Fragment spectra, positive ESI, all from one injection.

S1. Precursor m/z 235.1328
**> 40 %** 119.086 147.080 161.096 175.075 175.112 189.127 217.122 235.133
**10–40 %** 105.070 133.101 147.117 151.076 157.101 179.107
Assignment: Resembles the [M+H]+ spectrum of Terrecyclic Acid (C=C1C(=O)CC2C3CCC(C(=O)O)C12CC3(C)C, m/z 249.1485); the precursor differs by -CH2. Ion C14H19O3+, neutral C14H18O3. The formula is firmer than the structure. tR 6.4 min.
Peaks: m/z 105.070 C8H9+ | m/z 119.086 C9H11+ | m/z 133.101 C10H13+ | m/z 147.080 C10H11O+ (C4H8O2 lost) | m/z 147.117 C11H15+ (C3H4O3 lost) | m/z 151.076 C9H11O2+ (C5H8O lost) | m/z 157.101 C12H13+ (C2H6O3 lost) | m/z 161.096 C11H13O+ (C3H6O2 lost) | m/z 175.075 C11H11O2+ (C3H8O lost) | m/z 175.112 C12H15O+ (C2H4O2 lost) | m/z 189.127 C13H17O+ (CH2O2 lost) | m/z 217.122 C14H17O2+ (H2O lost) | m/z 235.133 C14H19O3+ precursor

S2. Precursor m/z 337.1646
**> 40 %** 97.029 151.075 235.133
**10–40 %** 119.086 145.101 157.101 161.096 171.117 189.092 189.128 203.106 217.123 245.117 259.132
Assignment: Ion formula C18H25O6+; adduct and structure open. tR 7.0 min.
Peaks: m/z 97.029 C5H5O2+ | m/z 119.086 C9H11+ | m/z 145.101 C11H13+ | m/z 151.075 C9H11O2+ | m/z 157.101 C12H13+ | m/z 161.096 C11H13O+ | m/z 171.117 C13H15+ | m/z 189.092 C12H13O2+ | m/z 189.128 C13H17O+ | m/z 203.106 C13H15O2+ | m/z 217.123 C14H17O2+ | m/z 235.133 C14H19O3+

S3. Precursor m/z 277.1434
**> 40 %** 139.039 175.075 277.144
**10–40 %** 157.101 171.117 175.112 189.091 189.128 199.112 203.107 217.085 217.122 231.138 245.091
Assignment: Ion formula C16H21O4+; adduct and structure open. tR 6.8 min.
Peaks: m/z 139.039 C7H7O3+ | m/z 157.101 C12H13+ | m/z 171.117 C13H15+ | m/z 175.075 C11H11O2+ | m/z 175.112 C12H15O+ | m/z 189.091 C12H13O2+ (C4H8O2 lost) | m/z 189.128 C13H17O+ (C3H4O3 lost) | m/z 199.112 C14H15O+ (C2H6O3 lost) | m/z 203.107 C13H15O2+ (C3H6O2 lost) | m/z 231.138 C15H19O2+ (CH2O2 lost) | m/z 277.144 C16H21O4+ precursor

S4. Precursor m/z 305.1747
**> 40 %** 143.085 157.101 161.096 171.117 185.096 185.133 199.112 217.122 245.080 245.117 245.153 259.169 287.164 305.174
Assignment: Ion formula C18H25O4+; adduct and structure open. tR 7.2 min.
Peaks: m/z 143.085 C11H11+ | m/z 157.101 C12H13+ | m/z 161.096 C11H13O+ | m/z 171.117 C13H15+ | m/z 185.096 C13H13O+ | m/z 185.133 C14H17+ | m/z 199.112 C14H15O+ | m/z 245.117 C15H17O3+ (C3H8O lost) | m/z 305.174 C18H25O4+ precursor

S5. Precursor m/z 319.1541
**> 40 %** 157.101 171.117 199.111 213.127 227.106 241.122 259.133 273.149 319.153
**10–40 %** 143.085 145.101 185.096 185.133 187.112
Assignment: C18H23O5+; most likely C18H22O5 as [M+H]+. No structure assigned. tR 6.7 min.
Peaks: m/z 143.085 C11H11+ | m/z 145.101 C11H13+ | m/z 157.101 C12H13+ | m/z 171.117 C13H15+ | m/z 185.096 C13H13O+ | m/z 185.133 C14H17+ | m/z 187.112 C13H15O+ | m/z 199.111 C14H15O+ | m/z 241.122 C16H17O2+ (C2H6O3 lost) | m/z 259.133 C16H19O3+ (C2H4O2 lost) | m/z 273.149 C17H21O3+ (CH2O2 lost) | m/z 319.153 C18H23O5+ precursor

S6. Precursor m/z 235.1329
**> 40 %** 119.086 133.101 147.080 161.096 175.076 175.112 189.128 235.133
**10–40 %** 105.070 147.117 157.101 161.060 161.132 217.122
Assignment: Ion formula C14H19O3+; adduct and structure open. tR 6.7 min.
Peaks: m/z 105.070 C8H9+ | m/z 119.086 C9H11+ | m/z 133.101 C10H13+ | m/z 147.080 C10H11O+ (C4H8O2 lost) | m/z 147.117 C11H15+ (C3H4O3 lost) | m/z 157.101 C12H13+ (C2H6O3 lost) | m/z 161.060 C10H9O2+ (C4H10O lost) | m/z 161.096 C11H13O+ (C3H6O2 lost) | m/z 161.132 C12H17+ (C2H2O3 lost) | m/z 175.076 C11H11O2+ (C3H8O lost) | m/z 175.112 C12H15O+ (C2H4O2 lost) | m/z 189.128 C13H17O+ (CH2O2 lost) | m/z 217.122 C14H17O2+ (H2O lost) | m/z 235.133 C14H19O3+ precursor

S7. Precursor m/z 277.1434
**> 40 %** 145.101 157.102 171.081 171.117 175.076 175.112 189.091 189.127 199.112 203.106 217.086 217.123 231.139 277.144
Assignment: Ion formula C16H21O4+; adduct and structure open. tR 6.5 min.
Peaks: m/z 145.101 C11H13+ | m/z 157.102 C12H13+ | m/z 171.081 C12H11O+ | m/z 171.117 C13H15+ | m/z 175.076 C11H11O2+ | m/z 175.112 C12H15O+ | m/z 189.091 C12H13O2+ (C4H8O2 lost) | m/z 189.127 C13H17O+ (C3H4O3 lost) | m/z 199.112 C14H15O+ (C2H6O3 lost) | m/z 203.106 C13H15O2+ (C3H6O2 lost) | m/z 217.086 C13H13O3+ (C3H8O lost) | m/z 217.123 C14H17O2+ (C2H4O2 lost) | m/z 231.139 C15H19O2+ (CH2O2 lost) | m/z 277.144 C16H21O4+ precursor

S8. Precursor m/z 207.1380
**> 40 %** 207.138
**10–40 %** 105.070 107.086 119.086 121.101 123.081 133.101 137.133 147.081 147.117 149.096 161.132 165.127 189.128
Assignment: C13H19O2+; most likely C13H18O2 as [M+H]+. No structure assigned. tR 6.9 min.
Peaks: m/z 105.070 C8H9+ | m/z 107.086 C8H11+ | m/z 119.086 C9H11+ (C4H8O2 lost) | m/z 121.101 C9H13+ (C4H6O2 lost) | m/z 123.081 C8H11O+ (C5H8O lost) | m/z 133.101 C10H13+ (C3H6O2 lost) | m/z 137.133 C10H17+ (C3H2O2 lost) | m/z 147.081 C10H11O+ (C3H8O lost) | m/z 147.117 C11H15+ (C2H4O2 lost) | m/z 149.096 C10H13O+ (C3H6O lost) | m/z 161.132 C12H17+ (CH2O2 lost) | m/z 165.127 C11H17O+ (C2H2O lost) | m/z 189.128 C13H17O+ (H2O lost) | m/z 207.138 C13H19O2+ precursor
Ranked candidates for C13H18O2 [M+H]+: 4-Oxo-b-ionone, CC(=O)C=CC1=C(C)C(=O)CCC1(C)C 7% | CC1=CCC2(O1)C(C)=CC(=O)CC2(C)C 6% | 3,5,5-trimethyl-4-[(E)-3-oxobut-1-enyl]cyclohex-3-en-1-one, CC(=O)C=CC1=C(C)CC(=O)CC1(C)C 5% | not listed 82%

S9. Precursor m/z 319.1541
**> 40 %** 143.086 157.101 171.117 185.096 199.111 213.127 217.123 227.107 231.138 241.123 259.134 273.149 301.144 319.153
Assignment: Ion formula C18H23O5+; adduct and structure open. tR 6.8 min.
Peaks: m/z 143.086 C11H11+ | m/z 157.101 C12H13+ | m/z 171.117 C13H15+ | m/z 185.096 C13H13O+ | m/z 199.111 C14H15O+ | m/z 213.127 C15H17O+ | m/z 217.123 C14H17O2+ | m/z 227.107 C15H15O2+ (C3H8O3 lost) | m/z 231.138 C15H19O2+ (C3H4O3 lost) | m/z 241.123 C16H17O2+ (C2H6O3 lost) | m/z 259.134 C16H19O3+ (C2H4O2 lost) | m/z 273.149 C17H21O3+ (CH2O2 lost) | m/z 301.144 C18H21O4+ (H2O lost) | m/z 319.153 C18H23O5+ precursor

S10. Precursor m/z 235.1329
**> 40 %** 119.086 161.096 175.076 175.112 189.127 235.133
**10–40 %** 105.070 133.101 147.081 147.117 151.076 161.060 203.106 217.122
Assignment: Ion formula C14H19O3+; adduct and structure open. tR 6.8 min.
Peaks: m/z 105.070 C8H9+ | m/z 119.086 C9H11+ | m/z 133.101 C10H13+ | m/z 147.081 C10H11O+ (C4H8O2 lost) | m/z 147.117 C11H15+ (C3H4O3 lost) | m/z 151.076 C9H11O2+ (C5H8O lost) | m/z 161.060 C10H9O2+ (C4H10O lost) | m/z 161.096 C11H13O+ (C3H6O2 lost) | m/z 175.076 C11H11O2+ (C3H8O lost) | m/z 175.112 C12H15O+ (C2H4O2 lost) | m/z 189.127 C13H17O+ (CH2O2 lost) | m/z 203.106 C13H15O2+ (CH4O lost) | m/z 217.122 C14H17O2+ (H2O lost) | m/z 235.133 C14H19O3+ precursor

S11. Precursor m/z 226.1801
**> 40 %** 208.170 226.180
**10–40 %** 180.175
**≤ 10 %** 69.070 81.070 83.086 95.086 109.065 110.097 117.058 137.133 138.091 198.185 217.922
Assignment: C13H24NO2+; most likely C13H23NO2 as [M+H]+. No structure assigned. tR 6.7 min.
Peaks: m/z 69.070 C5H9+ | m/z 81.070 C6H9+ | m/z 83.086 C6H11+ | m/z 95.086 C7H11+ | m/z 109.065 C7H9O+ | m/z 110.097 C7H12N+ | m/z 137.133 C10H17+ (C3H7NO2 lost) | m/z 138.091 C8H12NO+ (C5H12O lost) | m/z 180.175 C12H22N+ (CH2O2 lost) | m/z 198.185 C12H24NO+ (CO lost) | m/z 208.170 C13H22NO+ (H2O lost) | m/z 226.180 C13H24NO2+ precursor

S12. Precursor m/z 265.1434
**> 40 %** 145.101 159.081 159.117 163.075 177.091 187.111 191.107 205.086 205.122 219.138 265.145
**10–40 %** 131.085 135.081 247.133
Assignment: Ion formula C15H21O4+; adduct and structure open. tR 6.7 min.
Peaks: m/z 131.085 C10H11+ | m/z 135.081 C9H11O+ | m/z 145.101 C11H13+ | m/z 159.081 C11H11O+ | m/z 159.117 C12H15+ | m/z 163.075 C10H11O2+ | m/z 177.091 C11H13O2+ (C4H8O2 lost) | m/z 187.111 C13H15O+ (C2H6O3 lost) | m/z 191.107 C12H15O2+ (C3H6O2 lost) | m/z 205.086 C12H13O3+ (C3H8O lost) | m/z 205.122 C13H17O2+ (C2H4O2 lost) | m/z 219.138 C14H19O2+ (CH2O2 lost) | m/z 247.133 C15H19O3+ (H2O lost) | m/z 265.145 C15H21O4+ precursor

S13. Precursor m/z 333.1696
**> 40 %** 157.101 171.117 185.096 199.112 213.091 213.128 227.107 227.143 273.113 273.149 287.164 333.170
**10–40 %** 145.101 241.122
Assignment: Ion formula C19H25O5+; adduct and structure open. tR 6.6 min.
Peaks: m/z 145.101 C11H13+ | m/z 157.101 C12H13+ | m/z 171.117 C13H15+ | m/z 185.096 C13H13O+ | m/z 199.112 C14H15O+ | m/z 213.091 C14H13O2+ | m/z 213.128 C15H17O+ | m/z 227.107 C15H15O2+ | m/z 227.143 C16H19O+ | m/z 241.122 C16H17O2+ (C3H8O3 lost) | m/z 273.113 C16H17O4+ (C3H8O lost) | m/z 273.149 C17H21O3+ (C2H4O2 lost) | m/z 287.164 C18H23O3+ (CH2O2 lost) | m/z 333.170 C19H25O5+ precursor

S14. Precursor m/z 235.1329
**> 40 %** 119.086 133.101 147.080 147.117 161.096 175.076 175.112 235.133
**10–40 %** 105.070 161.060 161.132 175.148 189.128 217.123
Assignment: Ion formula C14H19O3+; adduct and structure open. tR 7.2 min.
Peaks: m/z 105.070 C8H9+ | m/z 119.086 C9H11+ | m/z 133.101 C10H13+ | m/z 147.080 C10H11O+ (C4H8O2 lost) | m/z 147.117 C11H15+ (C3H4O3 lost) | m/z 161.060 C10H9O2+ (C4H10O lost) | m/z 161.096 C11H13O+ (C3H6O2 lost) | m/z 161.132 C12H17+ (C2H2O3 lost) | m/z 175.076 C11H11O2+ (C3H8O lost) | m/z 175.112 C12H15O+ (C2H4O2 lost) | m/z 189.128 C13H17O+ (CH2O2 lost) | m/z 217.123 C14H17O2+ (H2O lost) | m/z 235.133 C14H19O3+ precursor

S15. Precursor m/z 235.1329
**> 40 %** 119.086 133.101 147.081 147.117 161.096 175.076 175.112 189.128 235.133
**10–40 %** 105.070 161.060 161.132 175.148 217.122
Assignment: Ion formula C14H19O3+; adduct and structure open. tR 6.6 min.
Peaks: m/z 105.070 C8H9+ | m/z 119.086 C9H11+ | m/z 133.101 C10H13+ | m/z 147.081 C10H11O+ (C4H8O2 lost) | m/z 147.117 C11H15+ (C3H4O3 lost) | m/z 161.060 C10H9O2+ (C4H10O lost) | m/z 161.096 C11H13O+ (C3H6O2 lost) | m/z 161.132 C12H17+ (C2H2O3 lost) | m/z 175.076 C11H11O2+ (C3H8O lost) | m/z 175.112 C12H15O+ (C2H4O2 lost) | m/z 189.128 C13H17O+ (CH2O2 lost) | m/z 235.133 C14H19O3+ precursor

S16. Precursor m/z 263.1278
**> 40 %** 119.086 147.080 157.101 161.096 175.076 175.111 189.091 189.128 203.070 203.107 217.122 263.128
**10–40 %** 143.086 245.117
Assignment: Ion formula C15H19O4+; adduct and structure open. tR 6.4 min.
Peaks: m/z 119.086 C9H11+ | m/z 143.086 C11H11+ | m/z 147.080 C10H11O+ | m/z 157.101 C12H13+ | m/z 161.096 C11H13O+ | m/z 175.076 C11H11O2+ (C4H8O2 lost) | m/z 175.111 C12H15O+ (C3H4O3 lost) | m/z 189.091 C12H13O2+ (C3H6O2 lost) | m/z 189.128 C13H17O+ (C2H2O3 lost) | m/z 203.070 C12H11O3+ (C3H8O lost) | m/z 203.107 C13H15O2+ (C2H4O2 lost) | m/z 217.122 C14H17O2+ (CH2O2 lost) | m/z 263.128 C15H19O4+ precursor

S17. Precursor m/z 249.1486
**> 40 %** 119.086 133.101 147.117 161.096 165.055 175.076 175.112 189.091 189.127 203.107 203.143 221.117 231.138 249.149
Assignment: C15H21O3+; most likely C15H20O3 as [M+H]+. No structure assigned. tR 6.9 min.
Peaks: m/z 119.086 C9H11+ | m/z 133.101 C10H13+ | m/z 147.117 C11H15+ | m/z 161.096 C11H13O+ (C4H8O2 lost) | m/z 165.055 C9H9O3+ (C6H12 lost) | m/z 175.076 C11H11O2+ (C4H10O lost) | m/z 175.112 C12H15O+ (C3H6O2 lost) | m/z 189.091 C12H13O2+ (C3H8O lost) | m/z 189.127 C13H17O+ (C2H4O2 lost) | m/z 203.107 C13H15O2+ (C2H6O lost) | m/z 203.143 C14H19O+ (CH2O2 lost) | m/z 231.138 C15H19O2+ (H2O lost) | m/z 249.149 C15H21O3+ precursor

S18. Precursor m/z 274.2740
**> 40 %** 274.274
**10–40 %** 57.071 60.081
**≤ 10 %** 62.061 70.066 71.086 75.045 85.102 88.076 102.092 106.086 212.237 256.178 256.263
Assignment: Ion formula C16H36NO2+; adduct and structure open. tR 7.2 min.
Peaks: m/z 57.071 C4H9+ | m/z 60.081 C3H10N+ | m/z 62.061 C2H8NO+ | m/z 70.066 C4H8N+ | m/z 71.086 C5H11+ | m/z 75.045 C3H7O2+ | m/z 85.102 C6H13+ | m/z 88.076 C4H10NO+ | m/z 102.092 C5H12NO+ | m/z 106.086 C4H12NO2+ | m/z 212.237 C14H30N+ (C2H6O2 lost) | m/z 274.274 C16H36NO2+ precursor

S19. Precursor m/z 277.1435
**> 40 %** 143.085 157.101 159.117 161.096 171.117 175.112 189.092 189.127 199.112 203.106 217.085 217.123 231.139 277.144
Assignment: Ion formula C16H21O4+; adduct and structure open. tR 6.6 min.
Peaks: m/z 143.085 C11H11+ | m/z 157.101 C12H13+ | m/z 159.117 C12H15+ | m/z 161.096 C11H13O+ | m/z 171.117 C13H15+ | m/z 175.112 C12H15O+ | m/z 189.092 C12H13O2+ (C4H8O2 lost) | m/z 189.127 C13H17O+ (C3H4O3 lost) | m/z 199.112 C14H15O+ (C2H6O3 lost) | m/z 217.123 C14H17O2+ (C2H4O2 lost) | m/z 231.139 C15H19O2+ (CH2O2 lost) | m/z 277.144 C16H21O4+ precursor

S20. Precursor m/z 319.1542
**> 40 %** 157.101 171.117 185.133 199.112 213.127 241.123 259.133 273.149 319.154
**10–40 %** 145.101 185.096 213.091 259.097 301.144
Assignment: Ion formula C18H23O5+; adduct and structure open. tR 6.5 min.
Peaks: m/z 145.101 C11H13+ | m/z 157.101 C12H13+ | m/z 171.117 C13H15+ | m/z 185.096 C13H13O+ | m/z 185.133 C14H17+ | m/z 199.112 C14H15O+ | m/z 213.091 C14H13O2+ | m/z 213.127 C15H17O+ | m/z 241.123 C16H17O2+ (C2H6O3 lost) | m/z 259.097 C15H15O4+ (C3H8O lost) | m/z 259.133 C16H19O3+ (C2H4O2 lost) | m/z 273.149 C17H21O3+ (CH2O2 lost) | m/z 301.144 C18H21O4+ (H2O lost) | m/z 319.154 C18H23O5+ precursor

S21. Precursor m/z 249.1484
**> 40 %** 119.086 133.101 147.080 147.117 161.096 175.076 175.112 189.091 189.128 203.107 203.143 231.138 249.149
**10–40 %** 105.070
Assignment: C15H21O3+; most likely C15H20O3 as [M+H]+. No structure assigned. tR 6.5 min.
Peaks: m/z 105.070 C8H9+ | m/z 119.086 C9H11+ | m/z 133.101 C10H13+ | m/z 147.080 C10H11O+ | m/z 147.117 C11H15+ | m/z 161.096 C11H13O+ (C4H8O2 lost) | m/z 175.076 C11H11O2+ (C4H10O lost) | m/z 175.112 C12H15O+ (C3H6O2 lost) | m/z 189.091 C12H13O2+ (C3H8O lost) | m/z 189.128 C13H17O+ (C2H4O2 lost) | m/z 203.107 C13H15O2+ (C2H6O lost) | m/z 203.143 C14H19O+ (CH2O2 lost) | m/z 231.138 C15H19O2+ (H2O lost) | m/z 249.149 C15H21O3+ precursor

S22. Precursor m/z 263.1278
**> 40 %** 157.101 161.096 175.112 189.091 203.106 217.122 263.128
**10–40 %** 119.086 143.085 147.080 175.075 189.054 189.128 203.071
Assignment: Ion formula C15H19O4+; adduct and structure open. tR 6.6 min.
Peaks: m/z 119.086 C9H11+ | m/z 143.085 C11H11+ | m/z 147.080 C10H11O+ | m/z 157.101 C12H13+ | m/z 161.096 C11H13O+ | m/z 175.075 C11H11O2+ (C4H8O2 lost) | m/z 175.112 C12H15O+ (C3H4O3 lost) | m/z 189.054 C11H9O3+ (C4H10O lost) | m/z 189.091 C12H13O2+ (C3H6O2 lost) | m/z 189.128 C13H17O+ (C2H2O3 lost) | m/z 203.071 C12H11O3+ (C3H8O lost) | m/z 203.106 C13H15O2+ (C2H4O2 lost) | m/z 217.122 C14H17O2+ (CH2O2 lost) | m/z 263.128 C15H19O4+ precursor

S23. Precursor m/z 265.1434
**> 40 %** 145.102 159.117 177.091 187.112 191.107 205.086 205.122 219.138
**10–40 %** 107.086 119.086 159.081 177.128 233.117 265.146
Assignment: Ion formula C15H21O4+; adduct and structure open. tR 7.2 min.
Peaks: m/z 107.086 C8H11+ | m/z 119.086 C9H11+ | m/z 145.102 C11H13+ | m/z 159.081 C11H11O+ | m/z 159.117 C12H15+ | m/z 177.091 C11H13O2+ (C4H8O2 lost) | m/z 177.128 C12H17O+ (C3H4O3 lost) | m/z 187.112 C13H15O+ (C2H6O3 lost) | m/z 191.107 C12H15O2+ (C3H6O2 lost) | m/z 205.086 C12H13O3+ (C3H8O lost) | m/z 205.122 C13H17O2+ (C2H4O2 lost) | m/z 219.138 C14H19O2+ (CH2O2 lost) | m/z 233.117 C14H17O3+ (CH4O lost) | m/z 265.146 C15H21O4+ precursor

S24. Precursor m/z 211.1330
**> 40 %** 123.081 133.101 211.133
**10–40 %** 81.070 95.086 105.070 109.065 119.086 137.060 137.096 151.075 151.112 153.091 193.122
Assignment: Ion formula C12H19O3+; adduct and structure open. tR 6.3 min.
Peaks: m/z 81.070 C6H9+ | m/z 95.086 C7H11+ | m/z 105.070 C8H9+ | m/z 109.065 C7H9O+ | m/z 119.086 C9H11+ (C3H8O3 lost) | m/z 123.081 C8H11O+ (C4H8O2 lost) | m/z 133.101 C10H13+ (C2H6O3 lost) | m/z 137.060 C8H9O2+ (C4H10O lost) | m/z 137.096 C9H13O+ (C3H6O2 lost) | m/z 151.075 C9H11O2+ (C3H8O lost) | m/z 151.112 C10H15O+ (C2H4O2 lost) | m/z 153.091 C9H13O2+ (C3H6O lost) | m/z 193.122 C12H17O2+ (H2O lost) | m/z 211.133 C12H19O3+ precursor

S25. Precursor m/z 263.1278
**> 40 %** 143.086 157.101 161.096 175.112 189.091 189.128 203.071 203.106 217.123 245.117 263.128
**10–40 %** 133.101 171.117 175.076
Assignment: Ion formula C15H19O4+; adduct and structure open. tR 6.7 min.
Peaks: m/z 133.101 C10H13+ | m/z 143.086 C11H11+ | m/z 157.101 C12H13+ | m/z 161.096 C11H13O+ | m/z 171.117 C13H15+ (C2H4O4 lost) | m/z 175.076 C11H11O2+ (C4H8O2 lost) | m/z 175.112 C12H15O+ (C3H4O3 lost) | m/z 189.091 C12H13O2+ (C3H6O2 lost) | m/z 189.128 C13H17O+ (C2H2O3 lost) | m/z 203.071 C12H11O3+ (C3H8O lost) | m/z 203.106 C13H15O2+ (C2H4O2 lost) | m/z 217.123 C14H17O2+ (CH2O2 lost) | m/z 245.117 C15H17O3+ (H2O lost) | m/z 263.128 C15H19O4+ precursor

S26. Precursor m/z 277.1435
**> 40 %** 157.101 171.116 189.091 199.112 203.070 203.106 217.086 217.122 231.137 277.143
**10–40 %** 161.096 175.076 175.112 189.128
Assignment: Ion formula C16H21O4+; adduct and structure open. tR 7.2 min.
Peaks: m/z 157.101 C12H13+ | m/z 161.096 C11H13O+ | m/z 171.116 C13H15+ | m/z 175.076 C11H11O2+ | m/z 175.112 C12H15O+ | m/z 189.091 C12H13O2+ (C4H8O2 lost) | m/z 189.128 C13H17O+ (C3H4O3 lost) | m/z 199.112 C14H15O+ (C2H6O3 lost) | m/z 203.106 C13H15O2+ (C3H6O2 lost) | m/z 217.086 C13H13O3+ (C3H8O lost) | m/z 217.122 C14H17O2+ (C2H4O2 lost) | m/z 277.143 C16H21O4+ precursor

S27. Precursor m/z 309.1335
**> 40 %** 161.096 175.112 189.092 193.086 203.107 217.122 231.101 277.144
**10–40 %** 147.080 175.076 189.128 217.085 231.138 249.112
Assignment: C16H21O6+; most likely C16H20O6 as [M+H]+. No structure assigned. tR 6.6 min.
Peaks: m/z 147.080 C10H11O+ | m/z 161.096 C11H13O+ | m/z 175.076 C11H11O2+ | m/z 175.112 C12H15O+ | m/z 189.092 C12H13O2+ | m/z 189.128 C13H17O+ | m/z 193.086 C11H13O3+ | m/z 203.107 C13H15O2+ | m/z 217.122 C14H17O2+ (C2H4O4 lost) | m/z 231.101 C14H15O3+ (C2H6O3 lost) | m/z 231.138 C15H19O2+ (CH2O4 lost)

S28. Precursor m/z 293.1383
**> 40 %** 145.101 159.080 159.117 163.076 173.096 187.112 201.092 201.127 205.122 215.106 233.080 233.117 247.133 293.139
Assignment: Ion formula C16H21O5+; adduct and structure open. tR 6.3 min.
Peaks: m/z 145.101 C11H13+ | m/z 159.080 C11H11O+ | m/z 159.117 C12H15+ | m/z 163.076 C10H11O2+ | m/z 173.096 C12H13O+ | m/z 187.112 C13H15O+ | m/z 201.092 C13H13O2+ (C3H8O3 lost) | m/z 201.127 C14H17O+ (C2H4O4 lost) | m/z 205.122 C13H17O2+ (C3H4O3 lost) | m/z 215.106 C14H15O2+ (C2H6O3 lost) | m/z 233.117 C14H17O3+ (C2H4O2 lost) | m/z 247.133 C15H19O3+ (CH2O2 lost) | m/z 293.139 C16H21O5+ precursor

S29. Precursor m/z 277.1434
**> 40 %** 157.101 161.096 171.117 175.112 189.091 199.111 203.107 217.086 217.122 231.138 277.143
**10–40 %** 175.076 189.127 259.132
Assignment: Ion formula C16H21O4+; adduct and structure open. tR 7.0 min.
Peaks: m/z 157.101 C12H13+ | m/z 161.096 C11H13O+ | m/z 171.117 C13H15+ | m/z 175.076 C11H11O2+ | m/z 175.112 C12H15O+ | m/z 189.091 C12H13O2+ (C4H8O2 lost) | m/z 189.127 C13H17O+ (C3H4O3 lost) | m/z 199.111 C14H15O+ (C2H6O3 lost) | m/z 203.107 C13H15O2+ (C3H6O2 lost) | m/z 217.086 C13H13O3+ (C3H8O lost) | m/z 217.122 C14H17O2+ (C2H4O2 lost) | m/z 231.138 C15H19O2+ (CH2O2 lost) | m/z 277.143 C16H21O4+ precursor

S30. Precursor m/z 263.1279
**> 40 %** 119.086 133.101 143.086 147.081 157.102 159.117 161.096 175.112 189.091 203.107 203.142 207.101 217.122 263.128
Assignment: Ion formula C15H19O4+; adduct and structure open. tR 6.9 min.
Peaks: m/z 119.086 C9H11+ | m/z 133.101 C10H13+ | m/z 143.086 C11H11+ | m/z 147.081 C10H11O+ | m/z 157.102 C12H13+ | m/z 159.117 C12H15+ | m/z 161.096 C11H13O+ | m/z 175.112 C12H15O+ (C3H4O3 lost) | m/z 189.091 C12H13O2+ (C3H6O2 lost) | m/z 203.107 C13H15O2+ (C2H4O2 lost) | m/z 207.101 C12H15O3+ (C3H4O lost) | m/z 217.122 C14H17O2+ (CH2O2 lost) | m/z 263.128 C15H19O4+ precursor

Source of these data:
Source given for the study: environmental samples
Instrument: Q Exactive HF
Preparation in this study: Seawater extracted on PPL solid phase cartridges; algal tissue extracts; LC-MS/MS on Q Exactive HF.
Water position: Benthos
Setting: kelp forest site 1
Material: seawater dissolved organic matter
Extract: PPL solid phase extraction
Data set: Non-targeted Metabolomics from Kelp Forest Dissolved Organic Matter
